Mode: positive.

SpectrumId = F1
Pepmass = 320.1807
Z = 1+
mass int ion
60.045 200 C2H6NO+
74.060 204 C3H8NO+
86.096 527 C5H12N+
98.060 233 C5H8NO+
116.071 945 C5H10NO2+
130.050 166 C5H8NO3+
132.102 260 C6H14NO2+
143.081 896 C6H11N2O2+
159.091 199 C10H11N2+
161.092 999 C6H13N2O3+
189.087 514 C7H13N2O4+
229.018 161
233.149 204 C10H21N2O4+ loss of C3H5NO2
243.133 171 C11H19N2O4+ loss of C2H7NO2
Call: C13H26N3O6+; most likely C13H25N3O6 as [M+H]+. No structure assigned. Class: Carboxylic acids and derivatives. RT 2.5 min.
Ranked candidates for C13H25N3O6 [M+H]+: 0.11 Ser-Thr-Ile, CCC(C)C(NC(=O)C(NC(=O)C(N)CO)C(C)O)C(=O)O | 0.09 Ser-Thr-Leu, CC(C)CC(NC(=O)C(NC(=O)C(N)CO)C(C)O)C(=O)O | 0.80 something else

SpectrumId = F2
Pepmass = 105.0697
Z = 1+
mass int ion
53.039 30 C4H5+ loss of C4H4
79.054 197 C6H7+ loss of C2H2
95.049 66
103.054 154
105.070 999 C8H9+ (precursor)
Call: Ion formula C8H9+; adduct and structure open. RT 2.5 min.

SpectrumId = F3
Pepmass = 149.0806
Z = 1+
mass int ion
57.034 999 C3H5O+ loss of C3H8O3
59.049 126 C3H7O+ loss of C3H6O3
75.044 766 C3H7O2+ loss of C3H6O2
83.049 47 C5H7O+ loss of CH6O3
84.015 65
84.044 56
87.044 300 C4H7O2+ loss of C2H6O2
93.070 48
97.008 57
100.112 57
101.060 86 C5H9O2+ loss of CH4O2
121.065 68
131.070 228 C6H11O3+ loss of H2O
149.081 195 C6H13O4+ (precursor)
Call: Ion formula C6H13O4+; adduct and structure open. RT 2.6 min.

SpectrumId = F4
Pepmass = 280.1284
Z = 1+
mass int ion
86.096 177 C5H12N+
87.055 363 C3H7N2O+
120.081 510 C8H10N+ phenylalanine immonium
129.102 106
164.985 140
166.086 243 C9H12NO2+ (piece *NC(Cc1ccccc1)C(=O)O)
175.087 521 C10H11N2O+
177.102 125 C10H13N2O+
187.005 93
200.070 999 C12H10NO2+ loss of CH8N2O2
221.092 439 C11H13N2O3+ (piece *C(N)C(=O)NC(Cc1ccccc1)C(=O)O)
228.065 82
246.076 418
261.042 169
Call: Neutral formula C13H17N3O4 ([M+H]+); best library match asparaginyl-phenylalanine, SMILES c1cccc(CC(NC(=O)C(N)CC(N)=O)C(=O)O)c1. RT 2.6 min.

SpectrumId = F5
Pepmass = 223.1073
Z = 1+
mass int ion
120.081 999 C8H10N+ phenylalanine immonium
149.012 113
166.086 748 C9H12NO2+ (piece *NC(Cc1ccccc1)C(=O)O)
177.102 203 C10H13N2O+ loss of CH2O2
Call: Putatively Glycyl-L-phenylalanine (C11H14N2O3, [M+H]+): NCC(=O)NC(Cc1ccccc1)C(=O)O. RT 2.6 min.

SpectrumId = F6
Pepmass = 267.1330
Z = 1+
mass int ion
56.050 76 C3H6N+
74.060 999 C3H8NO+
120.081 281 C8H10N+ phenylalanine immonium
166.086 606 C9H12NO2+ (piece *NC(Cc1ccccc1)C(=O)O)
221.128 87 C12H17N2O2+ loss of CH2O2
Call: C13H18N2O4, seen as [M+H]+. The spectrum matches H-Thr-Phe-OH, CC(O)C(N)C(=O)NC(Cc1ccccc1)C(=O)O (MSI level 2). Compound class: Carboxylic acids and derivatives. RT 2.7 min.

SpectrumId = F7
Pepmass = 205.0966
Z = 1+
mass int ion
140.143 56
144.081 97 C10H10N+ loss of CH3NO2
145.007 66
146.060 569 C9H8NO+ loss of C2H5NO
158.154 42
159.080 64
159.092 63 C10H11N2+ loss of CH2O2
163.018 212
181.028 67
188.070 999 C11H10NO2+ loss of NH3
Call: Formula C11H12N2O2, ion [M+H]+. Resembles Tryptophan (NC(Cc1c[nH]c2ccccc12)C(=O)O) but not peak for peak; possibly an isomer. The spectrum does not separate it from O=C(O)CNCc1c[nH]c2ccccc12. Compound class: Organoheterocyclic compounds / Indoles and derivatives. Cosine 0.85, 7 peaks. RT 2.7 min.

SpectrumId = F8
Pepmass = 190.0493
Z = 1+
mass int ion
105.963 128
112.028 32
131.002 41
133.051 65
149.012 108
149.952 32
162.055 759 C9H8NO2+ loss of CO
190.050 999 C10H8NO3+ (precursor)
Call: C10H8NO3+; most likely C10H7NO3 as [M+H]+. No structure assigned. RT 2.8 min.
Ranked candidates for C10H7NO3 [M+H]+: 0.30 Kynurenic acid, O=C(O)c1cc(=O)c2ccccc2[nH]1 | 0.07 8-hydroxy-2-quinolinecarboxylic acid, O=C(O)c1ccc2cccc(O)c2n1 | 0.63 something else

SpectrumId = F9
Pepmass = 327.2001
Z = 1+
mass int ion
70.065 42
86.096 66
89.060 999 C4H9O2+ (piece *CCOCCO)
133.086 434 C6H13O3+ (piece *CCOCCOCCO)
Call: C14H30O8, seen as [M+H]+; assigned to heptaethylene glycol, OCCOCCOCCOCCOCCOCCOCCO. Class: Organooxygen compounds. RT 2.9 min.
Ranked candidates for C14H30O8 [M+H]+: 0.98 heptaethylene glycol, OCCOCCOCCOCCOCCOCCOCCO | 0.02 something else

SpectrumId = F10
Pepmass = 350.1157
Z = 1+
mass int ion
70.065 68 C4H8N+
106.065 999 C7H8N+ (piece *C(N)c1ccccc1)
114.001 101 C4H4NOS+
160.042 222 C6H10NO2S+
164.053 86 C9H10NS+
174.055 210 C10H8NO2+
192.047 220 C10H10NOS+
Call: Putatively Ampicillin (C16H19N3O4S, [M+H]+): CC1(C)SC2C(N=C(O)C(N)c3ccccc3)C(=O)N2C1C(=O)O Regioisomers cannot be ruled out by MS2. RT 2.9 min.

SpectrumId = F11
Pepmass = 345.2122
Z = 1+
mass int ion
72.081 423 C4H10N+
86.096 131 C5H12N+
87.055 41 C3H7N2O+
127.087 98 C6H11N2O+
132.102 63 C6H14NO2+
141.102 171 C7H13N2O+
169.097 211 C8H13N2O2+
186.124 999 C8H16N3O2+
214.118 76 C9H16N3O3+
281.080 63
309.075 58
311.160 64
327.085 108
Call: C15H29N4O5+; most likely C15H28N4O5 as [M+H]+. No structure assigned. RT 2.9 min.
Ranked candidates for C15H28N4O5 [M+H]+: 0.11 Asn-Val-Ile, CCC(C)C(NC(=O)C(NC(=O)C(N)CC(N)=O)C(C)C)C(=O)O | 0.05 Asn-Val-Leu, CC(C)CC(NC(=O)C(NC(=O)C(N)CC(N)=O)C(C)C)C(=O)O | 0.84 something else

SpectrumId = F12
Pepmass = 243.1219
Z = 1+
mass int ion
57.034 196 C3H5O+
75.044 124 C3H7O2+
105.070 72 C8H9+
123.044 999 C7H7O2+
133.065 325 C9H9O+
149.060 58 C9H9O2+ loss of C3H10O3
151.075 522 C9H11O2+ loss of C3H8O3
161.060 44 C10H9O2+ loss of C2H10O3
179.070 41 C10H11O3+ loss of C2H8O2
Call: C12H19O5+; most likely C12H18O5 as [M+H]+. No structure assigned. RT 2.9 min.

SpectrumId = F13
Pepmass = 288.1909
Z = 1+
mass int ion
72.081 277 C4H10N+
86.096 155 C5H12N+
129.102 999 C6H13N2O+
132.102 132 C6H14NO2+
157.097 133 C7H13N2O2+
Call: C13H26N3O4+; most likely C13H25N3O4 as [M+H]+. No structure assigned. RT 3.0 min.
Ranked candidates for C13H25N3O4 [M+H]+: 0.32 Gly-Val-Leu, CC(C)CC(NC(=O)C(NC(=O)CN)C(C)C)C(=O)O | 0.07 Gly-Val-Ile, CCC(C)C(NC(=O)C(NC(=O)CN)C(C)C)C(=O)O | 0.61 something else

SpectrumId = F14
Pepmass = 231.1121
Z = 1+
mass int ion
74.024 46 C2H4NO2+
130.065 181 C9H8N+ indolylmethyl (quinolinium)
144.081 68 C10H10N+ loss of C3H5NO2
146.060 109 C9H8NO+ loss of C4H7NO
154.065 56 C11H8N+ loss of C2H7NO2
156.102 109
158.096 999 C11H12N+ loss of C2H3NO2
168.081 156 C12H10N+ loss of CH5NO2
188.070 370 C11H10NO2+ loss of C2H5N
214.086 299 C13H12NO2+ loss of NH3
231.113 77 C13H15N2O2+ (precursor)
Call: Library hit: Tetrahydroharman-3-carboxylic acid; C13H14N2O2; [M+H]+; CC1NC(C(=O)O)Cc2c1[nH]c1ccccc21. (Harmala alkaloids). RT 3.0 min.

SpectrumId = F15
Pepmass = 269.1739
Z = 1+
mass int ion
81.070 341 C6H9+
107.085 350 C8H11+
133.101 361 C10H13+
135.080 542 C9H11O+
151.112 437 C10H15O+
173.132 424 C13H17+ loss of C2H8O4
179.106 593 C11H15O2+ loss of C4H10O2
187.148 352 C14H19+ loss of CH6O4
191.143 589 C13H19O+ loss of C2H6O3
193.122 541 C12H17O2+ loss of C3H8O2
215.143 480 C15H19O+ loss of 3 H2O
233.153 999 C15H21O2+ loss of 2 H2O
251.163 471 C15H23O3+ loss of H2O
269.174 930 C15H25O4+ (precursor)
Call: C15H25O4+; most likely C15H24O4 as [M+H]+. No structure assigned. RT 3.1 min.
Ranked candidates for C15H24O4 [M+H]+: 0.10 Deoxydihydro-artemisinin, CC1CCC2C(C)C(O)OC3OC4(C)CCC1C32O4 | 0.03 CC1CCC2C(C)COC3OC4(C)CCC1C32OO4 | 0.87 something else

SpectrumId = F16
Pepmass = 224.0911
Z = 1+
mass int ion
122.060 383 C7H8NO+
164.070 783 C9H10NO2+ loss of C2H4O2
165.054 42 C9H9O3+ loss of C2H5NO
182.081 999 C9H12NO3+ loss of C2H2O
206.081 45 C11H12NO3+ loss of H2O
224.093 42 C11H14NO4+ (precursor)
Call: C11H14NO4+; most likely C11H13NO4 as [M+H]+. No structure assigned. Class: Phenylpropanoic acids. RT 3.2 min.
Ranked candidates for C11H13NO4 [M+H]+: 0.26 3-(3-acetamido-4-hydroxyphenyl)propanoic acid, CC(=O)Nc1cc(CCC(=O)O)ccc1O | 0.74 something else

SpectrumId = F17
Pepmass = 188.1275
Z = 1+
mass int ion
95.085 52 C7H11+ loss of C2H7NO3
96.081 40 C6H10N+ loss of C3H8O3
110.060 141 C6H8NO+ loss of C3H10O2
110.096 365 C7H12N+ loss of C2H6O3
113.964 76
116.963 56
134.974 45
138.091 999 C8H12NO+ loss of CH6O2
140.107 150 C8H14NO+ loss of CH4O2
156.102 557 C8H14NO2+ loss of CH4O
164.984 407
170.117 610 C9H16NO2+ loss of H2O
Call: C9H18NO3+; most likely C9H17NO3 as [M+H]+. No structure assigned. RT 3.2 min.

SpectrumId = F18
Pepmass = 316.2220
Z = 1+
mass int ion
86.096 711 C5H12N+
132.102 56 C6H14NO2+
157.133 999 C8H17N2O+
185.128 107 C9H17N2O2+
Call: C15H30N3O4+; most likely C15H29N3O4 as [M+H]+. No structure assigned. RT 3.2 min.
Ranked candidates for C15H29N3O4 [M+H]+: 0.08 Ala-Ile-Ile, CCC(C)C(NC(=O)C(NC(=O)C(C)N)C(C)CC)C(=O)O | 0.06 Ala-Ile-Leu, CCC(C)C(NC(=O)C(C)N)C(=O)NC(CC(C)C)C(=O)O | 0.05 Ala-Leu-Ile, CCC(C)C(NC(=O)C(CC(C)C)NC(=O)C(C)N)C(=O)O | 0.03 Ala-Leu-Leu, CC(C)CC(NC(=O)C(CC(C)C)NC(=O)C(C)N)C(=O)O | 0.78 something else

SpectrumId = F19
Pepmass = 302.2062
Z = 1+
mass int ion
75.055 104 C2H7N2O+
86.096 345 C5H12N+
132.102 76 C6H14NO2+
143.118 999 C7H15N2O+
166.032 53
171.113 70 C8H15N2O2+
256.190 84
Call: C14H28N3O4+; most likely C14H27N3O4 as [M+H]+. No structure assigned. RT 3.3 min.
Ranked candidates for C14H27N3O4 [M+H]+: 0.17 Gly-Ile-Ile, CCC(C)C(NC(=O)C(NC(=O)CN)C(C)CC)C(=O)O | 0.05 Gly-Leu-Ile, CCC(C)C(NC(=O)C(CC(C)C)NC(=O)CN)C(=O)O | 0.04 Gly-Ile-Leu, CCC(C)C(NC(=O)CN)C(=O)NC(CC(C)C)C(=O)O | 0.74 something else

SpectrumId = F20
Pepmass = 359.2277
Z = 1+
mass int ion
84.081 178 C5H10N+
86.096 852 C5H12N+
130.086 335 C6H12NO2+
132.102 100 C6H14NO2+
141.102 76 C7H13N2O+
143.118 79 C7H15N2O+
155.118 175 C8H15N2O+
183.113 304 C9H15N2O2+
200.139 999 C9H18N3O2+
285.118 272
296.221 80
297.154 132
302.142 169
325.176 63
Call: C16H31N4O5+; most likely C16H30N4O5 as [M+H]+. No structure assigned. RT 3.3 min.

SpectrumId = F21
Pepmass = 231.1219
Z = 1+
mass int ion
55.055 143 C4H7+
57.034 124 C3H5O+
69.070 104 C5H9+
83.085 999 C6H11+
100.076 78
111.080 624 C7H11O+
129.091 144 C7H13O2+
139.075 117 C8H11O2+ loss of C3H8O3
157.086 461 C8H13O3+ loss of C3H6O2
175.096 640 C8H15O4+ loss of C3H4O
184.043 197
212.164 187
213.111 225 C11H17O4+ loss of H2O
231.121 271 C11H19O5+ (precursor)
Call: Ion formula C11H19O5+; adduct and structure open. RT 3.3 min.
Ranked candidates for C11H18O5 [M+H]+: 0.24 8-(oxiran-2-ylmethoxy)-8-oxooctanoic acid, O=C(O)CCCCCCC(=O)OCC1CO1 | 0.03 O=C1CCCCCCC(=O)OC(CO)CO1 (in silico) | 0.73 something else

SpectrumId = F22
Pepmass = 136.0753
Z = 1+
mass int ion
67.054 17 C5H7+ loss of C3H3NO
79.054 40 C6H7+ loss of C2H3NO
81.070 19 C6H9+ loss of C2HNO
91.054 148 C7H7+ loss of CH3NO
93.070 107 C7H9+ loss of HNCO
95.034 46
95.049 22 C6H7O+ loss of C2H3N
104.039 40
107.085 47
108.081 38 C7H10N+ loss of CO
113.964 142
126.055 46
131.974 20
136.076 999 C8H10NO+ (precursor)
Call: Ion formula C8H10NO+; adduct and structure open. RT 3.4 min.

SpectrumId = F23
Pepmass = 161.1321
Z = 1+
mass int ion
55.055 21 C4H7+
69.070 36 C5H9+ loss of C7H8
81.070 163 C6H9+ loss of C6H8
91.054 45 C7H7+ loss of C5H10
93.070 62 C7H9+ loss of C5H8
105.070 460 C8H9+ loss of C4H8
119.085 509 C9H11+ loss of C3H6
133.101 183 C10H13+ loss of C2H4
161.132 999 C12H17+ (precursor)
Call: Ion formula C12H17+; adduct and structure open. RT 3.4 min.

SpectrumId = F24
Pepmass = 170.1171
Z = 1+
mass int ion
85.065 137 C5H9O+ loss of C4H7NO
95.085 334 C7H11+ loss of C2H5NO2
96.044 52 C5H6NO+ loss of C4H10O
97.065 102 C6H9O+ loss of C3H7NO
110.060 356 C6H8NO+ loss of C3H8O
110.096 203 C7H12N+ loss of C2H4O2
113.096 88 C7H13O+ loss of C2H3NO
127.112 221 C8H15O+ loss of HNCO
128.951 97
130.008 73
138.091 999 C8H12NO+ loss of CH4O
140.107 415 C8H14NO+ loss of CH2O
148.018 100
170.117 802 C9H16NO2+ (precursor)
Call: Ion formula C9H16NO2+; adduct and structure open. RT 3.4 min.

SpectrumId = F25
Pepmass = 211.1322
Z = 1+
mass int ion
69.070 126 C5H9+ (piece *CC=CCC)
91.054 72 C7H7+
93.070 97 C7H9+
105.070 82 C8H9+
133.101 999 C10H13+ loss of C2H6O3
137.060 83 C8H9O2+ loss of C4H10O
146.974 147
147.117 239 C11H15+ loss of CH2O2 + H2O
151.112 785 C10H15O+ (piece *C1CCC(=O)C1CC=CCC)
155.070 220 C8H11O3+ (piece *CC1C(=O)CCC1CC(=O)O)
169.990 143
175.112 129 C12H15O+ loss of 2 H2O
193.122 334 C12H17O2+ loss of H2O
211.132 140 C12H19O3+ (precursor)
Call: Jasmonic acid, C12H18O3, [M+H]+, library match (level 2). SMILES C(C(=O)O)C1CCC(=O)C1CC=CCC. Class: Fatty Acyls. RT 3.4 min.

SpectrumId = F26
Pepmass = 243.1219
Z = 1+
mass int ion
75.044 91 C3H7O2+
107.049 176 C7H7O+
119.085 244 C9H11+
123.044 229 C7H7O2+
123.080 133 C8H11O+
131.070 189 C6H11O3+
133.065 999 C9H9O+
149.060 706 C9H9O2+ loss of C3H10O3
161.096 166 C11H13O+ loss of CH6O4
161.132 275
165.091 236 C10H13O2+ loss of C2H6O3
179.106 397 C11H15O2+ loss of CH2O2 + H2O
179.143 105
207.137 115
Call: C12H19O5+; most likely C12H18O5 as [M+H]+. No structure assigned. RT 3.5 min.
Ranked candidates for C12H18O5 [M+H]+: 0.12 OCC(O)COCC(O)COc1ccccc1 (in silico) | 0.88 something else

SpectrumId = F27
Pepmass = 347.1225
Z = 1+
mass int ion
273.087 43 C14H13N2O4+ loss of C3H6O2
283.107 67 C16H15N2O3+ loss of CH2O2 + H2O
283.168 44
301.117 62 C16H17N2O4+ loss of CH2O2
311.102 385 C17H15N2O4+ loss of 2 H2O
329.113 999 C17H17N2O5+ loss of H2O
347.122 317 C17H19N2O6+ (precursor)
Call: C17H19N2O6+; most likely C17H18N2O6 as [M+H]+. No structure assigned. RT 3.5 min.
Ranked candidates for C17H18N2O6 [M+H]+: 0.21 O=Cc1cc(CCC(=O)O)c(Cc2[nH]c(C=O)cc2CCC(=O)O)[nH]1 | 0.79 something else

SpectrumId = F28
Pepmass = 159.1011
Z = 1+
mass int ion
58.065 47
81.070 69 C6H9+ loss of C2H6O3
95.085 108 C7H11+ loss of CH2O2 + H2O
97.065 999 C6H9O+ loss of C2H6O2
104.036 208
113.041 208
116.046 53
117.959 61
123.080 80 C8H11O+ loss of 2 H2O
125.003 79
127.052 70
131.085 49
135.023 72
141.091 629 C8H13O2+ loss of H2O
Call: C8H15O3+; most likely C8H14O3 as [M+H]+. No structure assigned. RT 3.6 min.

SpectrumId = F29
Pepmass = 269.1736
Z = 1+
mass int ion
81.070 260 C6H9+
95.085 251 C7H11+
107.085 310 C8H11+
123.080 237 C8H11O+
135.080 927 C9H11O+
151.112 241 C10H15O+
159.080 260
173.132 365 C13H17+ loss of C2H8O4
179.106 999 C11H15O2+ loss of C4H10O2
187.148 353 C14H19+ loss of CH6O4
191.143 537 C13H19O+ loss of C2H6O3
205.159 275 C14H21O+ loss of CH2O2 + H2O
215.143 559 C15H19O+ loss of 3 H2O
233.153 585 C15H21O2+ loss of 2 H2O
Call: C15H25O4+; most likely C15H24O4 as [M+H]+. No structure assigned. RT 3.6 min.
Ranked candidates for C15H24O4 [M+H]+: 0.10 Deoxydihydro-artemisinin, CC1CCC2C(C)C(O)OC3OC4(C)CCC1C32O4 | 0.03 CC1CCC2C(C)COC3OC4(C)CCC1C32OO4 | 0.87 something else

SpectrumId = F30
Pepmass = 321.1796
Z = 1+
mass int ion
83.085 80 C6H11+
108.081 103 C7H10N+
126.091 229 C7H12NO+
136.076 50 C8H10NO+
168.102 87 C9H14NO2+
178.086 78 C10H12NO2+
196.097 999 C10H14NO3+
233.165 107 C14H21N2O+ loss of C3H4O3
261.159 206 C15H21N2O2+ loss of C2H4O2
303.170 79 C17H23N2O3+ loss of H2O
321.180 159 C17H25N2O4+ (precursor)
Call: Tentative composition C17H25N2O4+. RT 3.6 min.

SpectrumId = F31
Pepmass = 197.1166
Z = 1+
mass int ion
93.070 68 C7H9+
107.085 268 C8H11+ loss of C3H6O3
108.081 50
113.964 159
131.974 57
133.101 235 C10H13+ loss of CH2O2 + H2O
135.117 545 C10H15+ loss of CH2O3
151.112 46 C10H15O+ loss of CH2O2
161.096 257 C11H13O+ loss of 2 H2O
169.086 69
179.106 999 C11H15O2+ loss of H2O
197.117 803 C11H17O3+ (precursor)
Call: [M+H]+ of Loliolide (C11H16O3); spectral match. CC1(C)CC(O)CC2(C)OC(=O)C=C12. Class: Organoheterocyclic compounds / Benzofurans. RT 3.7 min.

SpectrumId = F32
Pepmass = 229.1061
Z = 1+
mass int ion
95.049 143 C6H7O+
111.044 137 C6H7O2+
123.044 533 C7H7O2+
125.060 170 C7H9O2+
140.047 769 C7H8O3+•
152.047 106 C8H8O3+•
153.055 361 C8H9O3+ loss of C3H8O2
155.070 999 C8H11O3+ loss of C3H6O2
164.984 316
165.091 149 C10H13O2+ loss of CH2O2 + H2O
181.086 172 C10H13O3+ loss of CH4O2
188.000 121
199.008 119
209.060 304
Call: C11H17O5+; most likely C11H16O5 as [M+H]+. No structure assigned. RT 3.7 min.
Ranked candidates for C11H16O5 [M+H]+: 0.48 3-(2,6-dimethoxyphenoxy)propane-1,2-diol, COc1cccc(OC)c1OCC(O)CO | 0.05 3-(2,3-dimethoxyphenoxy)propane-1,2-diol, COc1cccc(OCC(O)CO)c1OC | 0.47 something else

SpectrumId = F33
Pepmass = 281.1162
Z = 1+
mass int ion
107.049 723 C7H7O+
133.064 327 C9H9O+
145.064 135 C10H9O+
159.080 34 C11H11O+
161.059 155 C10H9O2+
187.075 390 C12H11O2+ loss of C6H6O
235.111 42 C17H15O+ loss of CH2O2
239.106 119 C16H15O2+ loss of C2H2O
263.106 418 C18H15O2+ loss of H2O
281.116 999 C18H17O3+ (precursor)
Call: Ion formula C18H17O3+; adduct and structure open. RT 3.8 min.

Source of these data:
Sample origin: Mandrillus sphinx
MS platform: Q Exactive
Material: feces
Extract: 50% methanol
Method: LC-MS/MS, Q Exactive, DDA
Data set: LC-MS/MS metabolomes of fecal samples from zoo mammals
